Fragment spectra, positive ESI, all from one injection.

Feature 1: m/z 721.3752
(201.1232,100) [C9H17N2O3+]
(86.0963,64) [C5H12N+]
(344.1443,58)
(120.0807,50) [C8H10N+]
(72.0807,33) [C4H10N+]
(229.1179,32) [C10H17N2O4+]
(443.2121,21) [C19H31N4O8+]
(88.0391,15) [C3H6NO2+]
(141.1019,14) [C7H13N2O+]
(187.1071,13) [C8H15N2O3+]
(415.2178,12)
(70.0652,12) [C4H8N+]
(156.1018,9) [C8H14NO2+]
(279.1695,9) [C15H23N2O3+]
(183.1128,6) [C9H15N2O2+]
(590.2795,6) [C28H40N5O9+]
(247.1433,4) [C14H19N2O2+]
(184.0964,4)
(215.1023,3)
(263.1398,3)
(166.0866,3)
Result: Likely formula C34H52N6O11 ([M+H]+, ion C34H53N6O11+). Likely class: Polypeptides. Confidence 0.98. Observed at 294 s.

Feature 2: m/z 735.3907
(201.1231,100) [C9H17N2O3+]
(86.0963,90) [C5H12N+]
(344.1445,62) [C14H22N3O7+]
(120.0806,39) [C8H10N+]
(229.1179,31) [C10H17N2O4+]
(457.2275,16) [C20H33N4O8+]
(88.0391,12) [C3H6NO2+]
(141.1021,11) [C7H13N2O+]
(429.2346,11) [C19H33N4O7+]
(156.1018,10) [C8H14NO2+]
(183.1129,9) [C9H15N2O2+]
(279.1703,8) [C15H23N2O3+]
(69.0697,6) [C5H9+]
(491.2122,5) [C23H31N4O8+]
(604.2953,4)
(233.1636,4)
(70.0651,3)
(576.3024,3)
(184.0968,3)
Result: Likely formula C35H54N6O11 ([M+H]+, ion C35H55N6O11+). Likely class: Polypeptides. Confidence 0.98. Observed at 303 s.

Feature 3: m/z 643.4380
(86.0963,100) [C5H12N+]
(157.1334,31) [C8H17N2O+]
(381.2495,16) [C19H33N4O4+]
(185.1280,14) [C9H17N2O2+]
(399.2589,14) [C19H35N4O5+]
(187.1441,12) [C9H19N2O2+]
(494.3316,10) [C25H44N5O5+]
(215.1387,10) [C10H19N2O3+]
(132.1016,7) [C6H14NO2+]
(197.1284,6) [C10H17N2O2+]
(298.2121,6) [C15H28N3O3+]
(512.3436,6) [C25H46N5O6+]
(310.2118,5) [C16H28N3O3+]
(72.0808,4)
Result: Likely formula C31H58N6O8 ([M+H]+, ion C31H59N6O8+). Likely class: Carboxylic acids and derivatives. Confidence 0.98. Observed at 308 s.

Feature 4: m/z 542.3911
(86.0963,100) [C5H12N+]
(157.1337,45) [C8H17N2O+]
(72.0807,42) [C4H10N+]
(185.1284,38) [C9H17N2O2+]
(284.1970,28) [C14H26N3O3+]
(259.2014,16) [C13H27N2O3+]
(213.1594,13) [C11H21N2O2+]
(146.1176,10) [C7H16NO2+]
(397.2825,9)
(185.1646,6) [C10H21N2O+]
(55.0545,5) [C4H7+]
(380.6958,4)
(83.0435,4)
(265.1523,4)
(69.0699,3)
Result: Likely formula C27H51N5O6 ([M+H]+, ion C27H52N5O6+). Likely class: Carboxylic acids and derivatives. Confidence 0.92. Observed at 312 s.

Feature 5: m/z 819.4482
(819.4484,100) [precursor]
(361.0742,13) [C12H18NaO11+]
(269.0628,11) [C10H14NaO7+]
(299.0738,8) [C11H16NaO8+]
(185.0416,7) [C6H10NaO5+]
(343.0659,5) [C14H15O10+]
(119.0108,4) [C5H4NaO2+]
(614.7198,4)
(538.3148,3) [C29H46O9+•]
(364.6719,3)
(181.1705,3)
(60.0109,3)
Result: Likely formula C42H68O14 ([M+Na]+, ion C42H68NaO14+). Likely class: Prenol lipids. Confidence 0.93. Observed at 367 s.
Ranked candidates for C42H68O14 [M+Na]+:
- Soyasaponin III, CC1(C)CC(O)C2(C)CCC3(C)C(=CCC4C5(C)CCC(OC6OC(C(=O)O)C(O)C(O)C6OC6OC(CO)C(O)C(O)C6O)C(C)(CO)C5CCC43C)C2C1, p=0.47
- CC1(C)CCC2(CO)C(O)CC3(C)C(=CCC4C5(C)CCC(OC6OC(C(=O)O)C(O)C(O)C6OC6OC(CO)C(O)C(O)C6O)C(C)(C)C5CCC43C)C2C1, p=0.05
- CC1(C)CCC2(C(=O)O)CCC3(C)C(CCC4C5(C)CCCC(C)(OC6OC(C(=O)O)C(O)C(O)C6OC6OC(CO)C(O)C(O)C6O)C5CCC43C)C2(C)C1, p=0.04
- something else, p=0.44

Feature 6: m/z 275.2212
(57.0701,100) [C4H9+]
(257.2111,51) [C15H29O3+]
(183.1740,43) [C12H23O+]
(71.0854,41) [C5H11+]
(95.0855,36) [C7H11+]
(109.1013,32) [C8H13+]
(81.0696,19) [C6H9+]
(105.0697,18) [C8H9+]
(85.1008,17) [C6H13+]
(67.0543,16) [C5H7+]
(55.0545,15) [C4H7+]
(119.0854,15) [C9H11+]
(133.1009,9) [C10H13+]
(83.0852,9) [C6H11+]
(93.0700,9) [C7H9+]
(69.0696,8) [C5H9+]
(201.1844,7) [C12H25O2+]
(91.0640,7)
(165.1635,7) [C12H21+]
(123.1166,7) [C9H15+]
(79.0543,6) [C6H7+]
(149.1554,6)
Result: Ion formula C15H31O4+; adduct and structure open. Likely class: Glycerolipids. Confidence 1.00. Observed at 400 s.

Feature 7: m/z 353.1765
(353.1769,100) [precursor]
(335.1656,30) [C20H20FN4+]
(333.1514,11)
(81.0698,8) [C6H9+]
(95.0853,8) [C7H11+]
(67.0541,7) [C5H7+]
(91.0671,7) [C3H8FN2+]
(90.9476,6)
(55.0545,6) [C4H7+]
(71.0851,6) [C5H11+]
(69.0701,6) [C5H9+]
(255.9286,6)
(243.2083,5)
(300.7326,5)
(229.9266,5)
(99.0804,5) [C6H11O+]
(288.2823,5)
(109.1012,4) [C8H13+]
(130.9354,4)
(63.8916,4)
(105.0699,4)
Result: Tentative composition C20H22FN4O+. Confidence 0.73. Observed at 440 s.
Ranked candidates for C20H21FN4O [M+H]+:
- Nc1nc(CCC2CCCCO2)c2nc(-c3ccc(F)cc3)ccc2n1, p=0.13
- something else, p=0.87

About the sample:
Species: Mus musculus
Instrument: Q Exactive
Material: feces
Extract: 70% methanol
Genotype: wild type
Dataset: BAAT knockout mouse metabolome
